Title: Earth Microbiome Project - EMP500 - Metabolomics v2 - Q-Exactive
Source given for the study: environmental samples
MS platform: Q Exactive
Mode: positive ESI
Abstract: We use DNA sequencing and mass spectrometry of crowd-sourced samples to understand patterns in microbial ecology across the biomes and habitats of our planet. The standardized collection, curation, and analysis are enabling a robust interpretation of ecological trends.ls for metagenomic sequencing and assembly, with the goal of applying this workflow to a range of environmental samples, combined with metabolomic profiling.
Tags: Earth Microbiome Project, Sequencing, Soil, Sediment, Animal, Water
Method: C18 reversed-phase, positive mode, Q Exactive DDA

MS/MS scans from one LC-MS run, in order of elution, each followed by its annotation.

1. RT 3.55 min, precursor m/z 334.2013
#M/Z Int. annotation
52.902 0.05
81.070 0.07 C6H9+
98.097 1.00 C6H12N+
140.143 0.42 C9H18N+ (loss of C10H10O4)
145.028 0.22 C9H5O2+ (loss of C10H23NO2)
158.154 0.41 C9H20NO+ (loss of C10H8O3)
177.055 0.95 C10H9O3+ (loss of C9H19NO)
198.205 0.06
298.372 0.06
334.201 0.68 C19H28NO4+ (precursor)
Assignment: Ion formula C19H28NO4+; adduct and structure open. Class: Cinnamic acids and derivatives.

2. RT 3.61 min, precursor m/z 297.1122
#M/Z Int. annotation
105.070 0.04 C8H9+ (loss of C10H8O4)
130.041 0.07
133.065 0.07 C9H9O+ (loss of C9H8O3)
137.059 0.06 C8H9O2+ (loss of C10H8O2)
146.037 0.02
147.044 0.07 C9H7O2+ (loss of C9H10O2)
161.060 0.42 C10H9O2+ (loss of C8H8O2)
162.068 1.00 C10H10O2+•
232.928 0.06
250.938 0.04
297.112 0.21 C18H17O4+ (precursor)
Assignment: Likely formula C18H16O4 ([M+H]+, ion C18H17O4+).

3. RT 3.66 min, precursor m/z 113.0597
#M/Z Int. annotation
55.018 1.00 C3H3O+ (loss of C3H6O)
58.066 0.03
71.930 0.13
71.941 0.05
96.081 0.15
113.060 0.15 C6H9O2+ (precursor)
Assignment: Ion formula C6H9O2+; adduct and structure open.

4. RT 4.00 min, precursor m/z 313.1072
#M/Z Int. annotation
102.046 0.02
123.043 0.02
130.041 0.13 C9H6O+•
131.049 0.08 C9H7O+ (loss of C9H10O4)
147.044 0.10 C9H7O2+ (loss of C9H10O3)
161.060 0.04 C10H9O2+ (loss of C8H8O3)
162.068 0.43 C10H10O2+•
211.075 0.03
239.070 0.09 C15H11O3+ (loss of C3H6O2)
253.085 0.03
281.081 1.00 C17H13O4+ (loss of CH4O)
313.108 0.04 C18H17O5+ (precursor)
Assignment: Ion formula C18H17O5+; adduct and structure open.

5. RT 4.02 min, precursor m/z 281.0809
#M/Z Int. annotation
79.054 0.01 C6H7+
95.049 0.02 C6H7O+ (loss of C11H6O3)
96.004 0.01
102.046 0.05 C8H6+•
107.049 0.05 C7H7O+ (loss of C10H6O3)
123.044 0.06 C7H7O2+ (loss of C10H6O2)
129.033 0.02 C9H5O+ (loss of C8H8O3)
130.041 0.03 C9H6O+•
131.049 0.13 C9H7O+ (loss of C8H6O3)
147.044 0.14 C9H7O2+ (loss of C8H6O2)
151.039 0.02 C8H7O3+ (loss of C9H6O)
157.028 0.02
165.070 0.02 C13H9+ (loss of C4H4O4)
183.081 0.03 C13H11O+ (loss of C4H2O3)
197.061 0.02
207.080 0.02 C15H11O+ (loss of C2H2O3)
211.075 0.07 C14H11O2+ (loss of C3H2O2)
235.076 0.04 C16H11O2+ (loss of CH2O2)
239.070 0.13 C15H11O3+ (loss of C2H2O)
253.087 0.03 C16H13O3+ (loss of CO)
263.070 0.03 C17H11O3+ (loss of H2O)
281.081 1.00 C17H13O4+ (precursor)
Assignment: Ion formula C17H13O4+; adduct and structure open.

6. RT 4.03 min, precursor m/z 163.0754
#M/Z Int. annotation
95.049 0.03
103.054 0.04 C8H7+ (loss of C2H4O2)
105.033 1.00 C7H5O+ (loss of C3H6O)
107.086 0.04
116.966 0.04
117.070 0.03
121.101 0.02
131.049 0.10 C9H7O+ (loss of CH4O)
139.982 0.06
140.030 0.05
145.064 0.05 C10H9O+ (loss of H2O)
163.075 0.28 C10H11O2+ (precursor)
Assignment: Ion formula C10H11O2+; adduct and structure open.

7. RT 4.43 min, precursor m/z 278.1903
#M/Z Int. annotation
58.066 0.04 C3H8N+ dimethyliminium
84.081 0.10 C5H10N+ (loss of C15H14)
91.054 0.34 C7H7+ benzyl/tropylium
105.070 0.29 C8H9+ (loss of C12H15N)
117.070 0.27 C9H9+ (loss of C11H15N)
129.070 0.03 C10H9+ (loss of C10H15N)
141.070 0.01 C11H9+ (loss of C9H15N)
155.086 0.08 C12H11+ (loss of C8H13N)
178.078 0.03
179.085 0.03 C14H11+ (loss of C6H13N)
191.085 0.15 C15H11+ (loss of C5H13N)
193.102 0.02 C15H13+ (loss of C5H11N)
204.094 0.02
205.101 0.06 C16H13+ (*C=C1c2ccccc2CCc2ccccc21)
218.109 0.07 C17H14+•
233.132 0.39 C18H17+ (loss of C2H7N)
278.190 1.00 C20H24N+ (precursor)
Assignment: [M+H]+, C20H23N, CN(C)CCC=C1c2ccccc2CCc2ccccc21, Amitriptyline [level 2]. Belongs to Benzenoids > Dibenzocycloheptenes.

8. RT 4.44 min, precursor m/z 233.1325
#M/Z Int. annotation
84.960 0.05
91.054 0.42 C7H7+ (loss of C11H10)
105.070 0.20 C8H9+ (loss of C10H8)
109.101 0.05
112.022 0.04
117.070 0.21 C9H9+ (loss of C9H8)
138.940 0.04
146.065 0.05
155.086 0.09 C12H11+ (loss of C6H6)
164.921 0.07
191.085 0.11 C15H11+ (loss of C3H6)
205.100 0.07
218.109 0.12 C17H14+•
233.133 1.00 C18H17+ (precursor)
Assignment: Ion formula C18H17+; adduct and structure open.

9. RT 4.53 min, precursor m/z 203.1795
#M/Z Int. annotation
60.014 0.02
67.055 0.04 C5H7+ (loss of C10H16)
69.070 0.04 C5H9+ (loss of C10H14)
81.070 0.14 C6H9+ (loss of C9H14)
83.086 0.03 C6H11+ (loss of C9H12)
93.070 0.06 C7H9+ (loss of C8H14)
95.086 0.38 C7H11+ (loss of C8H12)
105.070 0.10 C8H9+ (loss of C7H14)
107.086 0.25 C8H11+ (loss of C7H12)
109.101 0.22 C8H13+ (loss of C7H10)
119.086 0.07 C9H11+ (loss of C6H12)
121.101 0.09 C9H13+ (loss of C6H10)
123.117 0.04 C9H15+ (loss of C6H8)
128.981 0.02
133.101 0.14 C10H13+ (loss of C5H10)
147.117 0.31 C11H15+ (loss of C4H8)
161.133 0.11 C12H17+ (loss of C3H6)
175.148 0.05 C13H19+ (loss of C2H4)
203.179 1.00 C15H23+ (precursor)
Assignment: Ion formula C15H23+; adduct and structure open.

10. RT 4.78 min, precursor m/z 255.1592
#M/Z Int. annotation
57.070 0.09 C4H9+ (loss of C10H14O4)
83.086 0.02
95.086 0.07 C7H11+ (loss of C7H12O4)
109.101 0.18 C8H13+ (loss of C6H10O4)
111.081 0.03
125.096 0.06 C8H13O+ (loss of C6H10O3)
135.080 0.06 C9H11O+ (loss of C5H12O3)
135.898 0.03
137.096 0.06 C9H13O+ (loss of C5H10O3)
139.075 0.12 C8H11O2+ (loss of C6H12O2)
149.133 0.11 C11H17+ (loss of C3H6O4)
151.112 0.04
151.148 0.11 C11H19+ (loss of C3H4O4)
153.090 0.06 C9H13O2+ (loss of C5H10O2)
167.143 0.08 C11H19O+ (loss of C3H4O3)
191.144 0.03
193.159 0.07 C13H21O+ (loss of CH2O3)
195.138 1.00 C12H19O2+ (loss of C2H4O2)
255.158 0.06 C14H23O4+ (precursor)
Assignment: Likely formula C14H22O4 ([M+H]+, ion C14H23O4+).

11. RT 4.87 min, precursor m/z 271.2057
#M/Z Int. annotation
81.070 0.13 C6H9+ (loss of C13H18O)
95.085 0.12 C7H11+ (loss of C12H16O)
99.080 0.13 C6H11O+ (loss of C13H16)
107.086 0.13 C8H11+ (loss of C11H16O)
109.101 0.31 C8H13+ (loss of C11H14O)
117.070 0.07 C9H9+ (loss of C10H18O)
119.086 0.07 C9H11+ (loss of C10H16O)
125.096 0.61 C8H13O+ (loss of C11H14)
131.085 0.09 C10H11+ (loss of C9H16O)
133.101 0.22 C10H13+ (loss of C9H14O)
137.096 0.22 C9H13O+ (loss of C10H14)
145.101 0.08 C11H13+ (loss of C8H14O)
147.117 0.09 C11H15+ (loss of C8H12O)
149.096 0.24 C10H13O+ (loss of C9H14)
163.112 0.15 C11H15O+ (loss of C8H12)
173.132 0.08 C13H17+ (loss of C6H10O)
189.128 0.07 C13H17O+ (loss of C6H10)
197.133 0.12 C15H17+ (loss of C4H10O)
211.149 0.08 C16H19+ (loss of C3H8O)
243.175 0.10 C17H23O+ (loss of C2H4)
253.195 0.22 C19H25+ (loss of H2O)
271.206 1.00 C19H27O+ (precursor)
Assignment: Ion formula C19H27O+; adduct and structure open.

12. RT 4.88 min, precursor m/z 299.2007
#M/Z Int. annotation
95.085 0.07 C7H11+
105.070 0.07 C8H9+ (loss of C12H18O2)
107.085 0.06 C8H11+ (loss of C12H16O2)
109.101 0.24 C8H13+ (loss of C12H14O2)
119.085 0.11 C9H11+ (loss of C11H16O2)
123.117 0.12 C9H15+ (loss of C11H12O2)
145.102 0.07 C11H13+ (loss of C9H14O2)
147.116 0.12 C11H15+ (loss of C9H12O2)
148.979 0.07
149.096 0.15 C10H13O+ (loss of C10H14O)
155.084 0.07
159.117 0.16 C12H15+ (loss of C8H12O2)
163.112 0.15 C11H15O+ (loss of C9H12O)
173.132 0.18 C13H17+ (loss of C7H10O2)
175.111 0.38 C12H15O+ (loss of C8H12O)
197.133 0.14 C15H17+ (loss of C5H10O2)
211.148 0.18 C16H19+ (loss of C4H8O2)
229.123 0.10 C15H17O2+ (loss of C5H10)
253.196 0.43 C19H25+ (loss of CH2O2)
271.205 0.11 C19H27O+ (loss of CO)
281.190 0.27 C20H25O+ (loss of H2O)
299.201 1.00 C20H27O2+ (precursor)
Assignment: Ion formula C20H27O2+; adduct and structure open.

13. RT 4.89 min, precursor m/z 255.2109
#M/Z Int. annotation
67.055 0.04 C5H7+ (loss of C14H20)
81.070 0.04 C6H9+ (loss of C13H18)
95.086 0.03 C7H11+ (loss of C12H16)
107.085 0.04 C8H11+ (loss of C11H16)
109.101 0.27 C8H13+ (loss of C11H14)
114.956 0.03
117.070 0.05 C9H9+ (loss of C10H18)
123.117 0.03 C9H15+ (loss of C10H12)
131.086 0.06 C10H11+ (loss of C9H16)
133.102 0.05 C10H13+ (loss of C9H14)
143.085 0.07 C11H11+ (loss of C8H16)
147.116 0.04 C11H15+ (loss of C8H12)
157.101 0.05 C12H13+ (loss of C7H14)
159.117 0.04 C12H15+ (loss of C7H12)
171.116 0.05 C13H15+ (loss of C6H12)
173.132 0.05 C13H17+ (loss of C6H10)
185.132 0.05 C14H17+ (loss of C5H10)
195.138 0.07
197.132 0.03 C15H17+ (loss of C4H10)
199.148 0.23 C15H19+ (loss of C4H8)
213.164 0.04 C16H21+ (loss of C3H6)
255.211 1.00 C19H27+ (precursor)
Assignment: Ion formula C19H27+; adduct and structure open.

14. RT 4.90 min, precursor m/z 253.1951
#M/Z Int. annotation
70.989 0.05
155.086 0.20 C12H11+ (loss of C7H14)
162.179 0.07
169.101 0.14 C13H13+ (loss of C6H12)
183.116 0.08 C14H15+ (loss of C5H10)
197.132 1.00 C15H17+ (loss of C4H8)
211.148 0.28 C16H19+ (loss of C3H6)
253.195 0.82 C19H25+ (precursor)
Assignment: Ion formula C19H25+; adduct and structure open.

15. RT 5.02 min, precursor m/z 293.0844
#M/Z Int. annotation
65.039 0.04
94.041 0.03
109.028 0.15 C6H5O2+ (loss of C9H12O2S)
111.044 0.12 C6H7O2+ (loss of C9H10O2S)
121.040 0.17
156.995 1.00 C6H5O3S+ (*S(=O)(=O)c1ccc(O)cc1)
199.042 0.03
251.037 0.22 C12H11O4S+ (loss of C3H6)
293.084 0.48 C15H17O4S+ (precursor)
Assignment: C15H16O4S, seen as [M+H]+; assigned to 4-((4-Isopropoxyphenyl)sulfonyl)phenol, CC(C)Oc1ccc(S(=O)(=O)c2ccc(O)cc2)cc1. Class: Benzene and substituted derivatives.
Possible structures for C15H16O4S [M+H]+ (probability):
- 4-((4-Isopropoxyphenyl)sulfonyl)phenol, CC(C)Oc1ccc(S(=O)(=O)c2ccc(O)cc2)cc1 (91%)
- not listed (9%)

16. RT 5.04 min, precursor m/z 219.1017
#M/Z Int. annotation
95.086 0.06 C7H11+ (loss of C6H4O3)
99.119 0.05
105.070 0.08 C8H9+ (loss of C5H6O3)
109.064 0.06 C7H9O+ (loss of C6H6O2)
119.085 0.07 C9H11+ (loss of C4H4O3)
129.070 0.15 C10H9+ (loss of C3H6O3)
131.085 0.29 C10H11+ (loss of C3H4O3)
137.949 0.06
141.070 0.21 C11H9+ (loss of C2H6O3)
157.065 0.16 C11H9O+ (loss of C2H6O2)
159.080 0.28 C11H11O+ (loss of C2H4O2)
159.118 0.09
163.075 0.10 C10H11O2+ (loss of C3H4O)
169.065 0.10 C12H9O+ (loss of CH6O2)
170.074 0.06
174.067 0.48 C11H10O2+•
175.076 0.07 C11H11O2+ (loss of C2H4O)
185.038 0.06
186.068 0.12 C12H10O2+•
189.091 1.00 C12H13O2+ (loss of CH2O)
201.091 0.36 C13H13O2+ (loss of H2O)
219.102 0.91 C13H15O3+ (precursor)
Assignment: Ion formula C13H15O3+; adduct and structure open.

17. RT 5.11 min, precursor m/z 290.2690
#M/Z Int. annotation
56.050 0.07 C3H6N+
57.070 0.03 C4H9+
58.066 0.03 C3H8N+
71.086 0.03 C5H11+
74.060 0.07 C3H8NO+
88.076 0.12 C4H10NO+
90.977 0.01
118.086 0.06 C5H12NO2+ (loss of C11H24O)
122.081 0.07 C4H12NO3+ (loss of C12H24)
242.248 0.42 C15H32NO+ (loss of CH4O2)
290.269 1.00 C16H36NO3+ (precursor)
Assignment: Ion formula C16H36NO3+; adduct and structure open. Class: Organonitrogen compounds.

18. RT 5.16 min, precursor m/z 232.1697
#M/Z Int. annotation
86.060 0.06 C4H8NO+ (loss of C11H14)
89.861 0.03
98.060 0.12 C5H8NO+ (loss of C10H14)
119.085 0.26 C9H11+ (loss of C6H11NO)
126.091 0.11 C7H12NO+ (loss of C8H10)
145.929 0.03
166.812 0.03
200.039 0.03
224.896 0.03
232.170 1.00 C15H22NO+ (precursor)
Assignment: Likely formula C15H21NO ([M+H]+, ion C15H22NO+). Class: Benzene and substituted derivatives.

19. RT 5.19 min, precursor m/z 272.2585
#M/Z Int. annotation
58.066 0.02
86.060 0.11 C4H8NO+ (loss of C12H26O)
100.076 0.13 C5H10NO+ (loss of C11H24O)
104.071 0.02
118.086 0.03
125.096 0.03
126.099 0.03
254.248 1.00 C16H32NO+ (loss of H2O)
272.258 0.39 C16H34NO2+ (precursor)
Assignment: Likely formula C16H33NO2 ([M+H]+, ion C16H34NO2+).
Possible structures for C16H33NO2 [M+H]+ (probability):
- CCCCCCCCCCCCN1CCOC(O)C1 (in silico) (11%)
- not listed (89%)

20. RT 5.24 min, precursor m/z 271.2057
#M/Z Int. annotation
81.070 0.11 C6H9+ (loss of C13H18O)
95.085 0.07 C7H11+ (loss of C12H16O)
99.081 0.28 C6H11O+ (loss of C13H16)
109.101 0.13 C8H13+ (loss of C11H14O)
117.070 0.14 C9H9+ (loss of C10H18O)
125.096 0.95 C8H13O+ (loss of C11H14)
131.085 0.09 C10H11+ (loss of C9H16O)
137.097 0.11 C9H13O+ (loss of C10H14)
149.096 0.33 C10H13O+ (loss of C9H14)
163.112 0.07 C11H15O+ (loss of C8H12)
171.117 0.07 C13H15+ (loss of C6H12O)
173.132 0.18 C13H17+ (loss of C6H10O)
175.963 0.07
197.132 0.10 C15H17+ (loss of C4H10O)
237.037 0.08
243.179 0.08
253.195 0.22 C19H25+ (loss of H2O)
271.206 1.00 C19H27O+ (precursor)
Assignment: Ion formula C19H27O+; adduct and structure open.

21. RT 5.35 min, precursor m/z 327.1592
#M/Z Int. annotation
142.901 0.04
157.072 0.04
173.015 0.04
211.111 0.04
238.099 0.07
239.107 0.23 C16H15O2+ (loss of C4H8O2)
241.121 0.07 C16H17O2+ (loss of C4H6O2)
266.130 0.06
281.153 0.60 C19H21O2+ (loss of CH2O2)
283.169 0.12 C19H23O2+ (loss of CO2)
299.164 1.00 C19H23O3+ (loss of CO)
327.158 0.47 C20H23O4+ (precursor)
Assignment: Ion formula C20H23O4+; adduct and structure open.
Possible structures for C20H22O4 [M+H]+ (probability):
- triptonolide, CC(C)c1ccc2c(c1O)C(=O)CC1C3=C(CCC21C)C(=O)OC3 (24%)
- CC(C)C1=CC2=CC3OC(=O)C4(C)CCC=C(C2=C(O)C1=O)C34C (11%)
- CC(C)c1cc2c(cc1O)C1(C)CCCC3(C)C(=O)OC(=C31)C2=O (9%)
- Triptoquinonide, CC(C)C1=CC(=O)C2=C(CCC3C4=C(CCC23C)C(=O)OC4)C1=O (5%)
- not listed (51%)

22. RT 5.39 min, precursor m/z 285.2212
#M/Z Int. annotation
73.917 0.04
83.086 0.08 C6H11+
107.086 0.06 C8H11+ (loss of C12H18O)
109.102 0.10 C8H13+ (loss of C12H16O)
143.085 0.07 C11H11+ (loss of C9H18O)
145.101 0.72 C11H13+ (loss of C9H16O)
147.117 0.13 C11H15+ (loss of C9H14O)
157.101 0.06 C12H13+ (loss of C8H16O)
159.117 0.08 C12H15+ (loss of C8H14O)
171.117 0.05 C13H15+ (loss of C7H14O)
185.132 0.07 C14H17+ (loss of C6H12O)
208.112 0.04
285.221 1.00 C20H29O+ (precursor)
Assignment: Ion formula C20H29O+; adduct and structure open.

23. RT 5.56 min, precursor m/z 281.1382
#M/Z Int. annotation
55.055 0.04 C4H7+
57.034 0.17 C3H5O+
61.029 0.15 C2H5O2+
69.034 0.43 C4H5O+
71.049 0.02
73.029 0.04
81.034 0.06 C5H5O+
83.049 0.15 C5H7O+ (loss of C10H14O4)
85.028 0.12 C4H5O2+ (loss of C11H16O3)
87.044 0.02
91.039 0.11 C3H7O3+ (loss of C12H14O2)
91.054 0.02
99.044 0.04
107.086 0.58 C8H11+ (loss of C7H10O5)
111.044 0.09 C6H7O2+ (loss of C9H14O3)
119.086 0.07 C9H11+ (loss of C6H10O5)
129.055 0.09 C6H9O3+ (loss of C9H12O2)
135.080 1.00 C9H11O+ (loss of C6H10O4)
147.065 0.07 C6H11O4+ (loss of C9H10O)
Assignment: Ion formula C15H21O5+; adduct and structure open.
Possible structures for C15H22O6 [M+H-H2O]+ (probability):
- Cc1ccc(C2OC(CO)C(O)C(C(O)CO)O2)cc1C (27%)
- Cc1ccc(C2OCC(O)C(C(O)C(O)CO)O2)cc1C (9%)
- Cc1ccc(C2OCC(O)C(C(O)C(O)CO)O2)c(C)c1 (7%)
- not listed (57%)

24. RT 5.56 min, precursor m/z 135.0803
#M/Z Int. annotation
79.054 0.04
91.054 0.13 C7H7+ (loss of C2H4O)
105.070 0.13 C8H9+ (loss of CH2O)
107.086 1.00 C8H11+ (loss of CO)
109.065 0.09 C7H9O+ (loss of C2H2)
119.060 0.03
135.080 0.09 C9H11O+ (precursor)
Assignment: Ion formula C9H11O+; adduct and structure open. Class: Benzene and substituted derivatives.

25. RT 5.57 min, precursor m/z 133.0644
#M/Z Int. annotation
65.026 0.03
79.054 0.17 C6H7+ (loss of C3H2O)
91.054 0.06 C7H7+ (loss of C2H2O)
95.049 0.04 C6H7O+ (loss of C3H2)
98.007 0.06
99.972 0.03
102.052 0.03
103.054 0.08 C8H7+ (loss of CH2O)
105.070 0.77 C8H9+ (loss of CO)
123.080 0.29
133.065 1.00 C9H9O+ (precursor)
Assignment: Ion formula C9H9O+; adduct and structure open. Class: Benzene and substituted derivatives.
